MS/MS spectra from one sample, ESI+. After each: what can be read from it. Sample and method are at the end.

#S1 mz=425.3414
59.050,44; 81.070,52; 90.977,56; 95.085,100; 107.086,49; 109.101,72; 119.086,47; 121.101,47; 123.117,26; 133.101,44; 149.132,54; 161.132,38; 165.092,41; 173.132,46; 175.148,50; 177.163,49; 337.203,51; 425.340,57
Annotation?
The ion is C29H45O2+. tR 6.4 min.
Assigned peaks: 425.340 = C29H45O2+ precursor; 177.163 = C13H21+; 175.148 = C13H19+; 173.132 = C13H17+; 165.092 = C10H13O2+; 161.132 = C12H17+; 149.132 = C11H17+; 133.101 = C10H13+; 123.117 = C9H15+; 121.101 = C9H13+; 119.086 = C9H11+; 109.101 = C8H13+; 107.086 = C8H11+; 95.085 = C7H11+; 81.070 = C6H9+; 59.050 = C3H7O+

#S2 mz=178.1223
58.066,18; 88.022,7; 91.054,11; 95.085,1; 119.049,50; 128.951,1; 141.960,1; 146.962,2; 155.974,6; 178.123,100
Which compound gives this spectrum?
The ion is C11H16NO+. tR 6.1 min.
Candidates for C11H16NO [M]+, with the chance of each: (3-formylphenyl)methyl-trimethylazanium, C[N+](C)(C)Cc1cccc(C=O)c1 (0.34); (2-formylphenyl)methyl-trimethylazanium, C[N+](C)(C)Cc1ccccc1C=O (0.27); trimethyl(phenacyl)azanium, C[N+](C)(C)CC(=O)c1ccccc1 (0.16); (4-formylphenyl)methyl-trimethylazanium, C[N+](C)(C)Cc1ccc(C=O)cc1 (0.04); other (0.19)
Assigned peaks: 178.123 = C11H16NO+ precursor; 119.049 = C8H7O+ (loss of C3H9N); 91.054 = C7H7+ (loss of C4H9NO); 58.066 = C3H8N+ (loss of C8H8O)

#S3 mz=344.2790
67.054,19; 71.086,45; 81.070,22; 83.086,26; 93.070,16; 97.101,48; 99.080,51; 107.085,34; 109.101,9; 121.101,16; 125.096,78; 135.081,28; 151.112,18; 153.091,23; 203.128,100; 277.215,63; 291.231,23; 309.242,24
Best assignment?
The ion is C19H38NO4+. Class: Fatty Acyls. tR 6.2 min.
Assigned peaks: 309.242 = C19H33O3+ (loss of H2O + NH3); 291.231 = C19H31O2+ (loss of 2 H2O + NH3); 277.215 = C18H29O2+ (loss of CH9NO2); 203.128 = C10H19O4+ (loss of C9H19N); 153.091 = C9H13O2+ (loss of C10H25NO2); 151.112 = C10H15O+ (loss of C9H23NO3); 135.081 = C9H11O+; 125.096 = C8H13O+; 121.101 = C9H13+; 109.101 = C8H13+; 107.085 = C8H11+; 99.080 = C6H11O+; 97.101 = C7H13+; 93.070 = C7H9+; 83.086 = C6H11+; 81.070 = C6H9+; 71.086 = C5H11+; 67.054 = C5H7+

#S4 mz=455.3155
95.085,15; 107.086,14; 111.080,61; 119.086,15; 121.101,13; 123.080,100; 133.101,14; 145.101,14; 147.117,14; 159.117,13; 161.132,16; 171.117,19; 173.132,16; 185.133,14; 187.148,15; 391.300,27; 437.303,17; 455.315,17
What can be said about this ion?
Likely formula C29H42O4 ([M+H]+, ion C29H43O4+). tR 5.9 min.
Assigned peaks: 455.315 = C29H43O4+ precursor; 437.303 = C29H41O3+ (loss of H2O); 391.300 = C28H39O+ (loss of CH2O2 + H2O); 187.148 = C14H19+; 185.133 = C14H17+; 173.132 = C13H17+; 171.117 = C13H15+; 161.132 = C12H17+; 159.117 = C12H15+; 147.117 = C11H15+; 145.101 = C11H13+; 133.101 = C10H13+; 123.080 = C8H11O+; 121.101 = C9H13+; 119.086 = C9H11+; 111.080 = C7H11O+; 107.086 = C8H11+; 95.085 = C7H11+

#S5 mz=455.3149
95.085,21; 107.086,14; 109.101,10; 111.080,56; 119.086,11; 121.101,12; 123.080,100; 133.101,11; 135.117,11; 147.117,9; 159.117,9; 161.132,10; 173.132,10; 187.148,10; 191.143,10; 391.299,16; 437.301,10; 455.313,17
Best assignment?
Likely formula C29H42O4 ([M+H]+, ion C29H43O4+). tR 6.1 min.
Assigned peaks: 455.313 = C29H43O4+ precursor; 391.299 = C28H39O+ (loss of CH2O2 + H2O); 191.143 = C13H19O+; 187.148 = C14H19+; 173.132 = C13H17+; 161.132 = C12H17+; 159.117 = C12H15+; 147.117 = C11H15+; 135.117 = C10H15+; 133.101 = C10H13+; 123.080 = C8H11O+; 121.101 = C9H13+; 119.086 = C9H11+; 111.080 = C7H11O+; 109.101 = C8H13+; 107.086 = C8H11+; 95.085 = C7H11+

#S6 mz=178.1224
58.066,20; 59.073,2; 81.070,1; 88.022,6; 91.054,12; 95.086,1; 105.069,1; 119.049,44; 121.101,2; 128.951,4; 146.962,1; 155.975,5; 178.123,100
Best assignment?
The ion is C11H16NO+. tR 6.5 min.
Candidates for C11H16NO [M]+, with the chance of each: (3-formylphenyl)methyl-trimethylazanium, C[N+](C)(C)Cc1cccc(C=O)c1 (0.34); (2-formylphenyl)methyl-trimethylazanium, C[N+](C)(C)Cc1ccccc1C=O (0.27); trimethyl(phenacyl)azanium, C[N+](C)(C)CC(=O)c1ccccc1 (0.16); (4-formylphenyl)methyl-trimethylazanium, C[N+](C)(C)Cc1ccc(C=O)cc1 (0.04); other (0.19)
Assigned peaks: 178.123 = C11H16NO+ precursor; 121.101 = C9H13+ (loss of C2H3NO); 119.049 = C8H7O+ (loss of C3H9N); 91.054 = C7H7+ (loss of C4H9NO); 58.066 = C3H8N+ (loss of C8H8O)

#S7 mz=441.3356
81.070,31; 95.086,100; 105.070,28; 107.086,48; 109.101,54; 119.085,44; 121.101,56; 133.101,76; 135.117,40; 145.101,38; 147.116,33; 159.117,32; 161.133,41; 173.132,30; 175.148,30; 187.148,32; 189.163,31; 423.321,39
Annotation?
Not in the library, but it fragments like a known compound (CC(=CCCC(C)C1CCC2(C)C3=CCC4C(C)(C)C(=O)CCC4(C)C3CCC12C)C(=O)O) offset by -14.0157 = -CH2. Formula C29H44O3, [M+H]+. Probably one CH2 fewer (demethylated form or lower homolog); the site is not known. Treat the relationship as a lead only. tR 6.2 min.
Assigned peaks: 189.163 = C14H21+; 187.148 = C14H19+; 175.148 = C13H19+; 173.132 = C13H17+; 161.133 = C12H17+; 159.117 = C12H15+; 147.116 = C11H15+; 145.101 = C11H13+; 135.117 = C10H15+; 133.101 = C10H13+; 121.101 = C9H13+; 119.085 = C9H11+; 109.101 = C8H13+; 107.086 = C8H11+; 105.070 = C8H9+; 95.086 = C7H11+; 81.070 = C6H9+

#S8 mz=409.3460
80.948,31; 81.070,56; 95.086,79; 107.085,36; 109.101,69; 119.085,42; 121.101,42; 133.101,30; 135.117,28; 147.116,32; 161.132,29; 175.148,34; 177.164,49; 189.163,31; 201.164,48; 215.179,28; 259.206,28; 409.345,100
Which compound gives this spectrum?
The ion is C29H45O+. tR 6.5 min.
Assigned peaks: 409.345 = C29H45O+ precursor; 259.206 = C18H27O+ (loss of C11H18); 215.179 = C16H23+ (loss of C13H22O); 201.164 = C15H21+; 189.163 = C14H21+; 177.164 = C13H21+; 175.148 = C13H19+; 161.132 = C12H17+; 147.116 = C11H15+; 135.117 = C10H15+; 133.101 = C10H13+; 121.101 = C9H13+; 119.085 = C9H11+; 109.101 = C8H13+; 107.085 = C8H11+; 95.086 = C7H11+; 81.070 = C6H9+

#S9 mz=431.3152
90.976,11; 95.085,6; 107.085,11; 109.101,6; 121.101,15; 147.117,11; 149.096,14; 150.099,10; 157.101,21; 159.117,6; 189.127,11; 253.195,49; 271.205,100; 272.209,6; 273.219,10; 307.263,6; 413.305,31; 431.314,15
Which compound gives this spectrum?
Likely formula C27H42O4 ([M+H]+, ion C27H43O4+). Class: Steroids and steroid derivatives. tR 6.2 min.
Assigned peaks: 431.314 = C27H43O4+ precursor; 413.305 = C27H41O3+ (loss of H2O); 307.263 = C20H35O2+ (loss of C7H8O2); 271.205 = C19H27O+ (loss of C8H16O3); 253.195 = C19H25+ (loss of C8H18O4); 189.127 = C13H17O+; 159.117 = C12H15+; 157.101 = C12H13+; 149.096 = C10H13O+; 147.117 = C11H15+; 121.101 = C9H13+; 109.101 = C8H13+; 107.085 = C8H11+; 95.085 = C7H11+

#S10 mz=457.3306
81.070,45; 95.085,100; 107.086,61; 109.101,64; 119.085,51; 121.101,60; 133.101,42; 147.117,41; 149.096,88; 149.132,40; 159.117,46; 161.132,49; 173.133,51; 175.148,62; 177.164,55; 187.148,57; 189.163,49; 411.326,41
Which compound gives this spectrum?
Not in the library, but it fragments like Betulonic acid (C=C(C)C1CCC2(C(=O)O)CCC3(C)C(CCC4C5(C)CCC(=O)C(C)(C)C5CCC43C)C12) offset by +1.9793 = +O -CH2. So [M+H]+ of C29H44O4. The scaffold is a hypothesis. tR 6.2 min.
Assigned peaks: 411.326 = C28H43O2+ (loss of CH2O2); 189.163 = C14H21+; 187.148 = C14H19+; 177.164 = C13H21+; 175.148 = C13H19+; 173.133 = C13H17+; 161.132 = C12H17+; 159.117 = C12H15+; 149.132 = C11H17+; 149.096 = C10H13O+; 147.117 = C11H15+; 133.101 = C10H13+; 121.101 = C9H13+; 119.085 = C9H11+; 109.101 = C8H13+; 107.086 = C8H11+; 95.085 = C7H11+; 81.070 = C6H9+

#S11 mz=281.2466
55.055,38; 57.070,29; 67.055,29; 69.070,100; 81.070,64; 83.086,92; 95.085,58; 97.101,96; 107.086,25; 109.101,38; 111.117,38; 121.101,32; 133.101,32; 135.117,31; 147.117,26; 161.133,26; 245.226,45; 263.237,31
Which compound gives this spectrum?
The ion is C18H33O2+. Class: Fatty Acyls. tR 6.4 min.
Assigned peaks: 263.237 = C18H31O+ (loss of H2O); 245.226 = C18H29+ (loss of 2 H2O); 147.117 = C11H15+ (loss of C7H18O2); 135.117 = C10H15+ (loss of C8H18O2); 133.101 = C10H13+ (loss of C8H20O2); 121.101 = C9H13+ (loss of C9H20O2); 111.117 = C8H15+ (loss of C10H18O2); 109.101 = C8H13+ (loss of C10H20O2); 107.086 = C8H11+ (loss of C10H22O2); 97.101 = C7H13+ (loss of C11H20O2); 95.085 = C7H11+ (loss of C11H22O2); 83.086 = C6H11+ (loss of C12H22O2); 81.070 = C6H9+; 69.070 = C5H9+; 67.055 = C5H7+; 57.070 = C4H9+; 55.055 = C4H7+

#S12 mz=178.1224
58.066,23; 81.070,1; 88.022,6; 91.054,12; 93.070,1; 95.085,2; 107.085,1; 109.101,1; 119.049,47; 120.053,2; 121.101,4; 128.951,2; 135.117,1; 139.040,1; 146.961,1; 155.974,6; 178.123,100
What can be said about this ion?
The ion is C11H16NO+. tR 5.9 min.
Candidates for C11H16NO [M]+, with the chance of each: (3-formylphenyl)methyl-trimethylazanium, C[N+](C)(C)Cc1cccc(C=O)c1 (0.34); (2-formylphenyl)methyl-trimethylazanium, C[N+](C)(C)Cc1ccccc1C=O (0.27); trimethyl(phenacyl)azanium, C[N+](C)(C)CC(=O)c1ccccc1 (0.16); (4-formylphenyl)methyl-trimethylazanium, C[N+](C)(C)Cc1ccc(C=O)cc1 (0.04); other (0.19)
Assigned peaks: 178.123 = C11H16NO+ precursor; 121.101 = C9H13+ (loss of C2H3NO); 119.049 = C8H7O+ (loss of C3H9N); 95.085 = C7H11+ (loss of C4H5NO); 91.054 = C7H7+ (loss of C4H9NO); 58.066 = C3H8N+ (loss of C8H8O)

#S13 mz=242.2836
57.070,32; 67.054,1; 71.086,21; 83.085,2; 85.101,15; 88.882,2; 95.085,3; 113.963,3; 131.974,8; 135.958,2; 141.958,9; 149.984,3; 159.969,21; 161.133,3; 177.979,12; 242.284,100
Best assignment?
The ion is C16H36N+. Class: Organonitrogen compounds. tR 6.2 min.
Assigned peaks: 242.284 = C16H36N+ precursor; 85.101 = C6H13+ (loss of C10H23N); 83.085 = C6H11+ (loss of C10H25N); 71.086 = C5H11+ (loss of C11H25N); 57.070 = C4H9+ (loss of C12H27N)

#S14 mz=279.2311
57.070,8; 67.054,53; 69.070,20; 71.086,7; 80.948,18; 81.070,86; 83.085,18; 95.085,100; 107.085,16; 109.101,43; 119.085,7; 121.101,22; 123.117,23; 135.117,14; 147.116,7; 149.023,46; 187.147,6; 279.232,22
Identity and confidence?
The ion is C18H31O2+. Class: Fatty Acyls. tR 6.1 min.
Assigned peaks: 279.232 = C18H31O2+ precursor; 147.116 = C11H15+ (loss of C7H16O2); 135.117 = C10H15+ (loss of C8H16O2); 123.117 = C9H15+ (loss of C9H16O2); 121.101 = C9H13+ (loss of C9H18O2); 119.085 = C9H11+ (loss of C9H20O2); 109.101 = C8H13+ (loss of C10H18O2); 107.085 = C8H11+ (loss of C10H20O2); 95.085 = C7H11+ (loss of C11H20O2); 83.085 = C6H11+ (loss of C12H20O2); 81.070 = C6H9+ (loss of C12H22O2); 71.086 = C5H11+; 69.070 = C5H9+; 67.054 = C5H7+; 57.070 = C4H9+

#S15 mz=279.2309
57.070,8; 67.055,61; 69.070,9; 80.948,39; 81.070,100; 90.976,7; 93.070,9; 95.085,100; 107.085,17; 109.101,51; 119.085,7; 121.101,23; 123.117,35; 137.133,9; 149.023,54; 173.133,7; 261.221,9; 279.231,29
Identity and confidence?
The ion is C18H31O2+. Class: Fatty Acyls. tR 6.3 min.
Assigned peaks: 279.231 = C18H31O2+ precursor; 261.221 = C18H29O+ (loss of H2O); 137.133 = C10H17+ (loss of C8H14O2); 123.117 = C9H15+ (loss of C9H16O2); 121.101 = C9H13+ (loss of C9H18O2); 119.085 = C9H11+ (loss of C9H20O2); 109.101 = C8H13+ (loss of C10H18O2); 107.085 = C8H11+ (loss of C10H20O2); 95.085 = C7H11+ (loss of C11H20O2); 93.070 = C7H9+ (loss of C11H22O2); 81.070 = C6H9+ (loss of C12H22O2); 69.070 = C5H9+; 67.055 = C5H7+; 57.070 = C4H9+

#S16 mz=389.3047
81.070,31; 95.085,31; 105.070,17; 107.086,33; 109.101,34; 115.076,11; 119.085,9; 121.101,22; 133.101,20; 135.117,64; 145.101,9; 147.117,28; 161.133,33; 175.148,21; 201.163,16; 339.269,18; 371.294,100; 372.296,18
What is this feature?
The ion is C25H41O3+. tR 6.2 min.
Assigned peaks: 371.294 = C25H39O2+ (loss of H2O); 339.269 = C24H35O+ (loss of CH6O2); 201.163 = C15H21+ (loss of C10H20O3); 175.148 = C13H19+; 161.133 = C12H17+; 147.117 = C11H15+; 145.101 = C11H13+; 135.117 = C10H15+; 133.101 = C10H13+; 121.101 = C9H13+; 119.085 = C9H11+; 115.076 = C6H11O2+; 109.101 = C8H13+; 107.086 = C8H11+; 105.070 = C8H9+; 95.085 = C7H11+; 81.070 = C6H9+

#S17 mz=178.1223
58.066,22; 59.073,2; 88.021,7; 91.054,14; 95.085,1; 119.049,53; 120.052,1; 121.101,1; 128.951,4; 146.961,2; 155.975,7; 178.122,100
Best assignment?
The ion is C11H16NO+. tR 6.3 min.
Candidates for C11H16NO [M]+, with the chance of each: (3-formylphenyl)methyl-trimethylazanium, C[N+](C)(C)Cc1cccc(C=O)c1 (0.34); (2-formylphenyl)methyl-trimethylazanium, C[N+](C)(C)Cc1ccccc1C=O (0.27); trimethyl(phenacyl)azanium, C[N+](C)(C)CC(=O)c1ccccc1 (0.16); (4-formylphenyl)methyl-trimethylazanium, C[N+](C)(C)Cc1ccc(C=O)cc1 (0.04); other (0.19)
Assigned peaks: 178.122 = C11H16NO+ precursor; 119.049 = C8H7O+ (loss of C3H9N); 91.054 = C7H7+ (loss of C4H9NO); 58.066 = C3H8N+ (loss of C8H8O)

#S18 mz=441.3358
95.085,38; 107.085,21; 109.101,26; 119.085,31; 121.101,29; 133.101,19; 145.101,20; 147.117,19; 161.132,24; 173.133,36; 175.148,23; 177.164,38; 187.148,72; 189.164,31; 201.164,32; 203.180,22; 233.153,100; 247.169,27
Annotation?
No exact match. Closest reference: Obeticholic acid, CCC1C(O)C2C3CCC(C(C)CCC(=O)O)C3(C)CCC2C2(C)CCC(O)CC12 ([M+H-2H2O]+ 385.3101), shifted by +56.0262 (+C3H4O). That gives C29H45O3+. The formula is firmer than the structure. tR 5.9 min.
Assigned peaks: 247.169 = C16H23O2+ (loss of C13H22O); 233.153 = C15H21O2+; 203.180 = C15H23+; 201.164 = C15H21+; 189.164 = C14H21+; 187.148 = C14H19+; 177.164 = C13H21+; 175.148 = C13H19+; 173.133 = C13H17+; 161.132 = C12H17+; 147.117 = C11H15+; 145.101 = C11H13+; 133.101 = C10H13+; 121.101 = C9H13+; 119.085 = C9H11+; 109.101 = C8H13+; 107.085 = C8H11+; 95.085 = C7H11+

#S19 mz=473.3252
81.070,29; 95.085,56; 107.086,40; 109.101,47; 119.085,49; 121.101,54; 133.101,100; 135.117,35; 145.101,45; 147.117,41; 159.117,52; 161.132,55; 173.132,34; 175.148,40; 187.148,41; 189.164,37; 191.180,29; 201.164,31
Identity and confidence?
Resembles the [M+H-H2O]+ spectrum of Asiatic Acid (CC1CCC2(C(=O)O)CCC3(C)C(=CCC4C5(C)CC(O)C(O)C(C)(CO)C5CCC43C)C2C1C, m/z 471.3469); the precursor differs by +O -CH2. Ion formula C29H45O5+. The link is tentative. tR 6.0 min.
Assigned peaks: 201.164 = C15H21+; 191.180 = C14H23+; 189.164 = C14H21+; 187.148 = C14H19+; 175.148 = C13H19+; 173.132 = C13H17+; 161.132 = C12H17+; 159.117 = C12H15+; 147.117 = C11H15+; 145.101 = C11H13+; 135.117 = C10H15+; 133.101 = C10H13+; 121.101 = C9H13+; 119.085 = C9H11+; 109.101 = C8H13+; 107.086 = C8H11+; 95.085 = C7H11+; 81.070 = C6H9+

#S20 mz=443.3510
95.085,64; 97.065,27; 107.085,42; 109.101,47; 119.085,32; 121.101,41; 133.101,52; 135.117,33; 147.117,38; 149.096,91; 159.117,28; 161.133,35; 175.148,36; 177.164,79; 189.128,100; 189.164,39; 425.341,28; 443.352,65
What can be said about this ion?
Level 3: related to the [M+H]+ ion of a known compound, CC(C(O)C=CC(C)(C)O)C1CCC2(C)C3C(=O)C=C4C(CCC(O)C4(C)C)C3(C)CCC12C, with -CH2O (-30.0106 Da). Formula C29H46O3, [M+H]+. Treat the relationship as a lead only. tR 6.2 min.
Assigned peaks: 443.352 = C29H47O3+ precursor; 189.164 = C14H21+; 189.128 = C13H17O+; 175.148 = C13H19+; 161.133 = C12H17+; 159.117 = C12H15+; 149.096 = C10H13O+; 147.117 = C11H15+; 135.117 = C10H15+; 133.101 = C10H13+; 121.101 = C9H13+; 119.085 = C9H11+; 109.101 = C8H13+; 107.085 = C8H11+; 97.065 = C6H9O+; 95.085 = C7H11+

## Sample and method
Source: Mus musculus
Mass spectrometer: Q Exactive
Preparation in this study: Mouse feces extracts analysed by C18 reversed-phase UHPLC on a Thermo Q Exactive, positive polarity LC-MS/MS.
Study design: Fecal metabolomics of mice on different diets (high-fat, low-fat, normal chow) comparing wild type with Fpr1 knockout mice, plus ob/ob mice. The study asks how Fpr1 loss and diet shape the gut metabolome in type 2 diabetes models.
Medium: normal chow diet
Material: feces
Genotype: wild type
Project: SEED - Fpr1
Repository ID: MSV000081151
